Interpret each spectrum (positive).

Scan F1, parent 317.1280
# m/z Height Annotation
158.0600 957 C10H8NO+
159.0681 366 C10H9NO+•
160.0757 999 C10H10NO+
199.1077 124
211.0390 104
229.0496 356
247.0600 113
252.0655 136
270.0760 63
317.1277 200 C20H17N2O2+ (precursor)
Call: Ion formula C20H17N2O2+; adduct and structure open. Observed at 2.6 min.
Possible structures for C20H16N2O2 [M+H]+ (probability): Oc1ccc2ccccc2c1NNc1c(O)ccc2ccccc12 (in silico), p=0.13; 5-[2-(8-hydroxyquinolin-5-yl)ethyl]quinolin-8-ol, Oc1ccc(CCc2ccc(O)c3ncccc23)c2cccnc12, p=0.09; something else, p=0.78

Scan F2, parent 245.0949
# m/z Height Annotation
70.0652 101 C4H8N+
120.0808 68 C8H10N+
125.0710 153 C6H9N2O+
151.0727 106
181.0972 999 C9H13N2O2+ (CH4OS lost)
183.0588 53 C8H11N2OS+ (C2H6O2 lost)
227.0113 60
227.0850 85 C10H15N2O2S+ (H2O lost)
229.0642 135 C9H13N2O3S+ (CH4 lost)
245.0953 426 C10H17N2O3S+ (precursor)
Call: Ion C10H17N2O3S+, likely [M+H]+ of C10H16N2O3S; structure open. Class: Carboxylic acids and derivatives. Observed at 3.1 min.
Possible structures for C10H16N2O3S [M+H]+ (probability): Cyclo(L-Pro-OMet), C[S+]([O-])CCC1NC(=O)C2CCCN2C1=O, p=0.35; something else, p=0.65

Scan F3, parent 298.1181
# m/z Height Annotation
70.0652 57 C4H8N+
125.0709 29 C6H9N2O+
132.0443 172 C8H6NO+
146.0600 140 C9H8NO+
173.0709 54 C10H9N2O+
252.1130 113 C15H14N3O+ (CH2O2 lost)
253.0969 229 C15H13N2O2+ (CH3NO lost)
270.1234 240 C15H16N3O2+ (CO lost)
280.1077 51 C16H14N3O2+ (H2O lost)
298.1184 999 C16H16N3O3+ (precursor)
Call: Ion C16H16N3O3+, likely [M+H]+ of C16H15N3O3; structure open. Observed at 3.9 min.
Possible structures for C16H15N3O3 [M+H]+ (probability): O=C1Nc2ccccc2C1=CC1NC(=O)C2CCCN2C1=O (in silico), p=0.11; something else, p=0.89

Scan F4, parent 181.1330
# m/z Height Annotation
70.0652 323 C4H8N+
82.0651 45 C5H8N+ (C5H9NO lost)
84.0808 47 C5H10N+ (C5H7NO lost)
124.1121 49 C8H14N+ (C2H3NO lost)
125.0709 115 C6H9N2O+ (C4H8 lost)
125.1073 37 C7H13N2+ (C3H4O lost)
153.1022 414 C8H13N2O+ (C2H4 lost)
153.1385 332 C9H17N2+ (CO lost)
154.0650 32
181.1332 999 C10H17N2O+ (precursor)
Call: Ion formula C10H17N2O+; adduct and structure open. Observed at 4.0 min.

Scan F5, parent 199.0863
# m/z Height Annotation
70.0646 115
71.0679 64
125.0709 30
153.1022 63
158.0600 145 C10H8NO+ (C2H3N lost)
170.1368 106
181.0759 372 C12H9N2+ (H2O lost)
181.0972 61
182.0792 21
199.0867 999 C12H11N2O+ (precursor)
Call: Ion formula C12H11N2O+; adduct and structure open. Observed at 3.6 min.

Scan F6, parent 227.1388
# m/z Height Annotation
125.0708 32 C6H9N2O+
149.1073 69 C9H13N2+ (C2H6O3 lost)
165.0883 43
184.0756 54
191.1178 139 C11H15N2O+ (2 H2O lost)
208.0960 44
209.1075 61
209.1283 240 C11H17N2O2+ (H2O lost)
209.1646 56
227.1384 999 C11H19N2O3+ (precursor)
Call: Ion formula C11H19N2O3+; adduct and structure open. Observed at 3.3 min.

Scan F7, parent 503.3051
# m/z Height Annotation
87.0441 88 C4H7O2+
89.0597 999 C4H9O2+ (*CCOCCO)
133.0859 642 C6H13O3+ (*CCOCCOCCO)
177.1121 104 C8H17O4+ (*CCOCCOCCOCCO)
299.0614 50
Call: [M+H]+, C22H46O12, O(CCOCCOCCOCCOCCO)CCOCCOCCOCCOCCOCCO, undecaethylene glycol [level 2] Isomers are not excluded. (Organic oxygen compounds / Organooxygen compounds). Observed at 3.6 min.

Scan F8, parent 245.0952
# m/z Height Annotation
125.0710 140 C6H9N2O+
158.0601 38
181.0972 999 C9H13N2O2+ (CH4OS lost)
182.1006 45
227.0848 100 C10H15N2O2S+ (H2O lost)
245.0953 344 C10H17N2O3S+ (precursor)
Call: Ion C10H17N2O3S+, likely [M+H]+ of C10H16N2O3S; structure open. Class: Carboxylic acids and derivatives. Observed at 2.4 min.
Possible structures for C10H16N2O3S [M+H]+ (probability): Cyclo(L-Pro-OMet), C[S+]([O-])CCC1NC(=O)C2CCCN2C1=O, p=0.37; something else, p=0.63

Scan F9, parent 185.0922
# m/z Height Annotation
60.0446 44 C2H6NO+
70.0652 283 C4H8N+
125.0709 30 C6H9N2O+ (C2H4O2 lost)
137.0710 36 C7H9N2O+ (CH4O2 lost)
139.0866 47 C7H11N2O+ (CH2O2 lost)
153.1022 125
157.0972 185 C7H13N2O2+ (CO lost)
167.0815 54 C8H11N2O2+ (H2O lost)
167.1179 38
185.0921 999 C8H13N2O3+ (precursor)
Call: Ion formula C8H13N2O3+; adduct and structure open. Observed at 2.4 min.
Possible structures for C8H12N2O3 [M+H]+ (probability): O=C1NC(CO)C(=O)N2CCCC12, p=0.17; something else, p=0.83

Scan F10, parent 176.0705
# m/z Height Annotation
130.0651 264 C9H8N+ (CH2O2 lost)
131.0684 12
148.0756 39 C9H10NO+ (CO lost)
158.0600 193 C10H8NO+ (H2O lost)
159.0632 10
176.0705 999 C10H10NO2+ (precursor)
Call: Ion C10H10NO2+, likely [M+H]+ of C10H9NO2; structure open. Observed at 2.4 min.

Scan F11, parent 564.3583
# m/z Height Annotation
87.0440 116 C4H7O2+
89.0596 999 C4H9O2+ (*CCOCCO)
131.0703 39 C6H11O3+
133.0858 789 C6H13O3+ (*CCOCCOCCO)
175.0965 32 C8H15O4+
177.1120 165 C8H17O4+ (*CCOCCOCCOCCO)
221.1380 34 C10H21O5+ (*CCOCCOCCOCCOCCO)
Call: Putatively dodecaethylene glycol (C24H50O13, [M+NH4]+): OCCOCCOCCOCCOCCOCCOCCOCCOCCOCCOCCOCCO A positional isomer or stereoisomer could give the same spectrum. (Organic oxygen compounds > Organooxygen compounds). Observed at 3.8 min.

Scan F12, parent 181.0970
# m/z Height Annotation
56.9651 27
70.0652 155 C4H8N+
82.0651 21
125.0710 46 C6H9N2O+ (C3H4O lost)
140.0495 38
153.1022 701 C8H13N2O+ (CO lost)
153.1385 24
154.0651 39
154.1054 39
181.0970 999 C9H13N2O2+ (precursor)
Call: Ion formula C9H13N2O2+; adduct and structure open. Observed at 3.4 min.

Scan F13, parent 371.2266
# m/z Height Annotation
87.0441 44 C4H7O2+
89.0597 999 C4H9O2+ (*CCOCCO)
133.0860 666 C6H13O3+ (*CCOCCOCCO)
177.1122 123 C8H17O4+ (*CCOCCOCCOCCO)
Call: [M+H]+ of C16H34O9: Octaethylene glycol, OCCOCCOCCOCCOCCOCCOCCOCCO. Class: Organooxygen compounds. Observed at 3.3 min.
Possible structures for C16H34O9 [M+H]+ (probability): Octaethylene glycol, OCCOCCOCCOCCOCCOCCOCCOCCO, p=0.92; something else, p=0.08

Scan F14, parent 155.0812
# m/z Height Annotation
70.0651 118 C4H8N+ (C3H3NO2 lost)
82.0650 35 C5H8N+ (C2H3NO2 lost)
99.0916 24 C5H11N2+ (C2O2 lost)
127.0865 118 C6H11N2O+ (CO lost)
155.0812 999 C7H11N2O2+ (precursor)
Call: Ion formula C7H11N2O2+; adduct and structure open. Class: Carboxylic acids and derivatives. May be an in-source fragment. Observed at 3.1 min.

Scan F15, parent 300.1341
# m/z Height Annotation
255.1125 605 C15H15N2O2+ (CH3NO lost)
256.1160 56
283.1074 737 C16H15N2O3+ (NH3 lost)
284.1109 57
300.1339 999 C16H18N3O3+ (precursor)
Call: Ion C16H18N3O3+, likely [M+H]+ of C16H17N3O3; structure open. Observed at 3.2 min.

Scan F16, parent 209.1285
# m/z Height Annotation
70.0646 49 C4H8N+
124.1119 9 C8H14N+ (C3H3NO2 lost)
125.0709 55 C6H9N2O+ (C5H8O lost)
152.0579 10
153.1385 69 C9H17N2+ (C2O2 lost)
169.0760 8
169.0969 23 C8H13N2O2+ (C3H4 lost)
181.1333 173 C10H17N2O+ (CO lost)
182.1367 10
209.1282 999 C11H17N2O2+ (precursor)
Call: Ion formula C11H17N2O2+; adduct and structure open. Observed at 3.9 min.

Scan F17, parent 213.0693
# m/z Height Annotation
70.0652 164 C4H8N+
88.0215 59 C3H6NS+
98.0600 26 C5H8NO+
139.0866 9 C7H11N2O+ (C2H2OS lost)
157.0794 8 C7H13N2S+ (C2O2 lost)
171.1127 18
181.0761 10
185.0743 59 C8H13N2OS+ (CO lost)
195.0916 46
213.0691 999 C9H13N2O2S+ (precursor)
Call: Ion C9H13N2O2S+, likely [M+H]+ of C9H12N2O2S; structure open. Class: Carboxylic acids and derivatives. Observed at 3.9 min.
Possible structures (probability): 5-thia-1,7-diazatricyclo[7.3.0.03,7]dodecane-2,8-dione, O=C1C2CSCN2C(=O)C2CCCN12 as [M+H]+, p=0.46; O=C(O)C1CCCN1C(=O)C1CSCN1 as [M+H-H2O]+, p=0.04; something else, p=0.50

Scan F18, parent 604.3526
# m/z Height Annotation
73.0283 94 C3H5O2+
87.0441 256 C4H7O2+
89.0596 999 C4H9O2+
99.0440 430 C5H7O2+
111.0440 123 C6H7O2+
133.0859 797 C6H13O3+
155.0701 281 C8H11O3+
173.0809 102 C8H13O4+
177.1120 142 C8H17O4+
305.1596 108 C14H25O7+
Call: Ion C26H54NO14+, likely [M+NH4]+ of C26H50O14; structure open. Observed at 3.8 min.

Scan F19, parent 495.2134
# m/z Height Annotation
281.0805 174 C17H13O4+
287.0914 31
299.0913 999 C17H15O5+
300.0945 56
317.1018 423 C17H17O6+
318.1046 30
334.0923 40
455.1638 39
473.1744 88
Call: Ion formula C27H31N2O7+; adduct and structure open. Observed at 3.8 min.

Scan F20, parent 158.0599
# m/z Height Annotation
130.0650 164 C9H8N+ (CO lost)
131.0684 7
158.0599 999 C10H8NO+ (precursor)
Call: Ion formula C10H8NO+; adduct and structure open. Observed at 2.8 min.
Possible structures for C10H9NO2 [M+H-H2O]+ (probability): Indole-3-acetic acid, O=C(O)Cc1c[nH]c2ccccc12, p=0.26; 1H-indol-3-ylmethyl formate, O=COCc1c[nH]c2ccccc12, p=0.03; something else, p=0.71

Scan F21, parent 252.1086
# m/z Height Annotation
110.0713 171 C5H8N3+
117.0545 61 C5H9O3+
136.0618 999 C5H6N5+
166.0612 101 C7H8N3O2+ (C3H6N2O lost)
178.1338 69
223.1551 363
224.1591 69
229.0012 88
234.1233 69
252.1105 119 C10H14N5O3+ (precursor)
Call: Ion formula C10H14N5O3+; adduct and structure open. Observed at 2.3 min.
Possible structures for C10H13N5O3 [M+H]+ (probability): Deoxyadenosine, Nc1ncnc2c1ncn2C1CC(O)C(CO)O1, p=0.10; Oxetanocin A, Nc1ncnc2c1ncn2C1OC(CO)C1CO, p=0.08; cordycepin, Nc1ncnc2c1ncn2C1OC(CO)CC1O, p=0.07; something else, p=0.75

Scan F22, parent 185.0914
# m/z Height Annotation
60.0446 54 C2H6NO+
70.0652 346 C4H8N+
125.0709 35 C6H9N2O+ (C2H4O2 lost)
137.0709 37 C7H9N2O+ (CH4O2 lost)
139.0866 50 C7H11N2O+ (CH2O2 lost)
153.1022 37
157.0971 212 C7H13N2O2+ (CO lost)
167.0815 51 C8H11N2O2+ (H2O lost)
167.1178 25
185.0920 999 C8H13N2O3+ (precursor)
Call: Ion formula C8H13N2O3+; adduct and structure open. Class: Carboxylic acids and derivatives. Observed at 2.8 min.
Possible structures for C8H12N2O3 [M+H]+ (probability): O=C1NC(CO)C(=O)N2CCCC12, p=0.47; something else, p=0.53

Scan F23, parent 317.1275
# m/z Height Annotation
158.0600 876 C10H8NO+
159.0680 324 C10H9NO+•
160.0756 999 C10H10NO+
161.0790 52
199.1077 38
229.0494 99
247.0600 37
252.0655 39
317.1279 175 C20H17N2O2+ (precursor)
Call: Ion formula C20H17N2O2+; adduct and structure open. Observed at 2.9 min.
Possible structures for C20H16N2O2 [M+H]+ (probability): Oc1ccc2ccccc2c1NNc1c(O)ccc2ccccc12 (in silico), p=0.13; 5-[2-(8-hydroxyquinolin-5-yl)ethyl]quinolin-8-ol, Oc1ccc(CCc2ccc(O)c3ncccc23)c2cccnc12, p=0.09; something else, p=0.78

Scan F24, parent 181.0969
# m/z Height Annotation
56.9651 14
70.0652 78 C4H8N+
116.9719 9
125.0709 142 C6H9N2O+ (C3H4O lost)
139.9878 9
140.0495 9
153.1022 203 C8H13N2O+ (CO lost)
153.1387 11
154.1054 11
181.0970 999 C9H13N2O2+ (precursor)
Call: Ion formula C9H13N2O2+; adduct and structure open. Observed at 3.1 min.
Possible structures (probability): O=C1NC(CCO)C(=O)N2CCCC12 as [M+H-H2O]+, p=0.10; CC=C1NC(=O)C2CCCN2C1=O as [M+H]+, p=0.10; something else, p=0.80

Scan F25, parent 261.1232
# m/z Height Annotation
70.0652 292 C4H8N+
86.0600 60 C4H8NO+
107.0491 43 C7H7O+
120.0808 119 C8H10N+
136.0757 255 C8H10NO+
155.0815 63 C7H11N2O2+
187.1230 26 C12H15N2+ (C2H2O3 lost)
215.1179 72 C13H15N2O+ (CH2O2 lost)
233.1284 91 C13H17N2O2+ (CO lost)
261.1232 999 C14H17N2O3+ (precursor)
Call: Ion C14H17N2O3+, likely [M+H]+ of C14H16N2O3; structure open. Class: Carboxylic acids and derivatives. Observed at 4.0 min.
Possible structures for C14H16N2O3 [M+H]+ (probability): cyclo(-L-Phe-D-6-Hyp), O=C1C(Cc2ccccc2)N=C(O)C2(O)CCCN12, p=0.18; cyclo(Phe-4-Hyp), O=C1C(Cc2ccccc2)N=C(O)C2CC(O)CN12, p=0.13; cyclo(tyrosyl-prolyl), O=C1NC(Cc2ccc(O)cc2)C(=O)N2CCCC12, p=0.13; O=C1NC(Cc2ccccc2)C(=O)N2CCC(O)C12, p=0.05; 3S-hydroxylcyclo(S-Pro-S-Phe), O=C1NC(Cc2ccccc2)C(=O)N2C(O)CCC12, p=0.04; something else, p=0.47

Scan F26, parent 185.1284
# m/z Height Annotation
84.9596 28
99.0916 26 C5H11N2+ (C4H6O2 lost)
102.9702 13
125.1073 57 C7H13N2+ (C2H4O2 lost)
125.9861 18
153.1021 389 C8H13N2O+ (CH4O lost)
154.1054 19
167.1178 79 C9H15N2O+ (H2O lost)
185.1282 999 C9H17N2O2+ (precursor)
Call: Ion formula C9H17N2O2+; adduct and structure open. Observed at 2.0 min.

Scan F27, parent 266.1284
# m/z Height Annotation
98.0600 18 C5H8NO+
181.0759 186 C12H9N2+ (C4H7NO lost)
182.0793 13
223.0866 8 C14H11N2O+ (C2H5N lost)
266.1286 999 C16H16N3O+ (precursor)
Call: Ion C16H16N3O+, likely [M+H]+ of C16H15N3O; structure open. Observed at 3.8 min.
Possible structures for C16H15N3O [M+H]+ (probability): CC(C)NC(=O)c1ccc(C#Cc2ccncc2)cn1, p=0.37; something else, p=0.63

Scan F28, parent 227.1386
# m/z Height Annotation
68.0496 20 C4H6N+
86.0600 85 C4H8NO+
86.0964 319 C5H12N+
114.0550 29 C5H8NO2+
153.1387 35 C9H17N2+ (C2H2O3 lost)
154.1226 23 C9H16NO+ (C2H3NO2 lost)
181.1335 101 C10H17N2O+ (CH2O2 lost)
199.1442 46 C10H19N2O2+ (CO lost)
209.1285 40 C11H17N2O2+ (H2O lost)
227.1389 999 C11H19N2O3+ (precursor)
Call: Ion C11H19N2O3+, likely [M+H]+ of C11H18N2O3; structure open. Class: Carboxylic acids and derivatives. Observed at 3.7 min.
Possible structures for C11H18N2O3 [M+H]+ (probability): CC(C)CC1NC(=O)C2C(O)CCN2C1=O, p=0.27; cyclo(L-Leu-L-4-Hyp), CC(C)CC1NC(=O)C2CC(O)CN2C1=O, p=0.12; cyclo(2-Hydroxy-Pro-Leu), CC(C)CC1NC(=O)C2(O)CCCN2C1=O, p=0.09; CCC(C)C1NC(=O)C2C(O)CCN2C1=O, p=0.06; CC(C)CC1N=C(O)C2CCC(O)N2C1=O, p=0.06; something else, p=0.40

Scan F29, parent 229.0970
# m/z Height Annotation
182.0837 31
211.0864 458 C13H11N2O+ (H2O lost)
211.1224 14
212.0899 30
229.0970 999 C13H13N2O2+ (precursor)
Call: Ion C13H13N2O2+, likely [M+H]+ of C13H12N2O2; structure open. Observed at 3.2 min.
Possible structures for C13H12N2O2 [M+H]+ (probability): 2-(2-aminoanilino)benzoic acid, Nc1ccccc1Nc1ccccc1C(=O)O, p=0.13; something else, p=0.87

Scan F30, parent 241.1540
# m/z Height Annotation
70.0652 76 C4H8N+
105.0699 25 C8H9+
116.1069 466 C6H14NO+
152.1069 44 C9H14NO+ (C3H7NO2 lost)
180.1018 47 C10H14NO2+ (C2H7NO lost)
195.1492 57 C11H19N2O+ (CH2O2 lost)
209.1647 42
213.1596 73 C11H21N2O2+ (CO lost)
223.1440 280 C12H19N2O2+ (H2O lost)
241.1544 999 C12H21N2O3+ (precursor)
Call: Ion C12H21N2O3+, likely [M+H]+ of C12H20N2O3; structure open. Class: Carboxylic acids and derivatives. Observed at 4.0 min.

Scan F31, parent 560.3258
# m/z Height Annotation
87.0441 374 C4H7O2+
89.0597 999 C4H9O2+
99.0441 412 C5H7O2+
133.0860 826 C6H13O3+
155.0704 360 C8H11O3+
317.0806 637
318.0845 288
335.0913 331
362.0649 225
380.0753 269
Call: Ion C24H50NO13+, likely [M+NH4]+ of C24H46O13; structure open. Observed at 3.6 min.

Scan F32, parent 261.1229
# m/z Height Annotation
70.0652 363 C4H8N+ pyrrolinium (proline/pyrrolidine immonium)
98.0601 16 C5H8NO+
107.0491 56 C7H7O+ hydroxybenzyl
136.0757 334 C8H10NO+ tyrosine immonium
137.0790 15
147.0441 28 C9H7O2+
154.0737 13
155.0815 73 C7H11N2O2+ (*C1NC(=O)C2CCCN2C1=O)
233.1284 81 C13H17N2O2+ (CO lost)
261.1232 999 C14H17N2O3+ (precursor)
Call: Putatively cyclo(tyrosyl-prolyl) (C14H16N2O3, [M+H]+): O=C1NC(Cc2ccc(O)cc2)C(=O)N2CCCC12 No standard was run, so an isomer is possible. Compound class: Organic acids and derivatives / Carboxylic acids and derivatives. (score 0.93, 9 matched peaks). Observed at 3.6 min.

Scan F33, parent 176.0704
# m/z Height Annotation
130.0651 259 C9H8N+ (CH2O2 lost)
131.0684 12
148.0756 41 C9H10NO+ (CO lost)
158.0600 194 C10H8NO+ (H2O lost)
159.0632 10
176.0705 999 C10H10NO2+ (precursor)
Call: Ion C10H10NO2+, likely [M+H]+ of C10H9NO2; structure open. Observed at 2.0 min.

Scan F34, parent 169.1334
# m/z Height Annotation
70.0651 718 C4H8N+ (C5H9NO lost)
98.0600 60 C5H8NO+ (C4H9N lost)
124.1120 774 C8H14N+ (CH3NO lost)
141.1021 74 C7H13N2O+ (C2H4 lost)
141.1385 477 C8H17N2+ (CO lost)
169.1320 999 C9H17N2O+ (precursor)
Call: Ion formula C9H17N2O+; adduct and structure open. Class: Carboxylic acids and derivatives. Observed at 3.9 min.

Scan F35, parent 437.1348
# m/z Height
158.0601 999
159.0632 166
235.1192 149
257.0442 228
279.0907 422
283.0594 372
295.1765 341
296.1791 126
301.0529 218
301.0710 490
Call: No confident match or formula. Observed at 3.2 min.

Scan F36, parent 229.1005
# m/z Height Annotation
86.0600 66 C4H8NO+
86.0964 84 C5H12N+
87.0998 72
125.0710 48 C6H9N2O+
130.0652 45 C9H8N+ (CH9NO2S lost)
181.0971 999 C9H13N2O2+ (CH4S lost)
182.1006 49
200.1477 52
211.0866 60
229.0989 514 C10H17N2O2S+ (precursor)
Call: Ion C10H17N2O2S+, likely [M+H]+ of C10H16N2O2S; structure open. Observed at 3.9 min.
Possible structures for C10H16N2O2S [M+H]+ (probability): cyclo(methionylpropyl), CSCCC1NC(=O)C2CCCN2C1=O, p=0.40; something else, p=0.60

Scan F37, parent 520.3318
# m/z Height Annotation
87.0440 86 C4H7O2+
89.0597 999 C4H9O2+ (*CCOCCO)
131.0702 41 C6H11O3+
133.0859 838 C6H13O3+ (*CCOCCOCCO)
177.1121 200 C8H17O4+ (*CCOCCOCCOCCO)
221.1382 34 C10H21O5+ (*CCOCCOCCOCCOCCO)
261.1234 48
503.3052 47 C22H47O12+ (NH3 lost)
Call: undecaethylene glycol, C22H46O12, [M+NH4]+, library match (level 2). SMILES OCCOCCOCCOCCOCCOCCOCCOCCOCCOCCOCCO. Class: Organic oxygen compounds > Organooxygen compounds. Observed at 3.6 min.

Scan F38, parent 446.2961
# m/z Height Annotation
87.0441 159 C4H7O2+
89.0597 999 C4H9O2+
131.0705 62 C6H11O3+
133.0859 794 C6H13O3+
147.1017 44 C7H15O3+
177.1121 201 C8H17O4+
221.1389 48 C10H21O5+
261.0540 88
261.1238 106
328.1652 66
Call: Ion C19H44NO10+, likely [M+NH4]+ of C19H40O10; structure open. Class: Organooxygen compounds. Observed at 3.8 min.
Possible structures for C19H40O10 [M+NH4]+ (probability): CC(O)COCCOCCOCCOCCOCCOCCOCCOCCO, p=0.27; CC(CO)OCCOCCOCCOCCOCCOCCOCCOCCO (in silico), p=0.09; nonaethylene glycol monomethyl ether, COCCOCCOCCOCCOCCOCCOCCOCCOCCO, p=0.07; OCCCOCCOCCOCCOCCOCCOCCOCCOCCO (in silico), p=0.04; something else, p=0.53

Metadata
Sample origin: Micromonospora chokoriensis
Acquired on: Q Exactive
Medium: A1 agar
Method: Q Exactive
Extract: Bligh and Dyer extraction, lower layer, methanol reconstituted
Data set: Micromonospora DesFerrioxamines
Tags: Micromonospora, Desferrioxamine, Ferrioxamine
Accession: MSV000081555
